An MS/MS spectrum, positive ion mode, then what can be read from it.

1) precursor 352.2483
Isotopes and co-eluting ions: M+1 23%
74.0965 : 100% = C4H12N+
80.9479 : 5%
149.0229 : 2%
Annotation: Ion formula probably C20H34NO4+. Retention time: 12.2 min. Energy setting: 30.

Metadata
Organism or sample type: Homo sapiens
MS platform: Thermo Q Exactive HF hybrid Orbitrap
Run details: mass range: lowmz; method: reversed phase C18, positive mode; material: iPSC-derived cardiomyocytes; treatment: fatty acid supplementation; time: 12 days; genotype: HADHA mutant
Data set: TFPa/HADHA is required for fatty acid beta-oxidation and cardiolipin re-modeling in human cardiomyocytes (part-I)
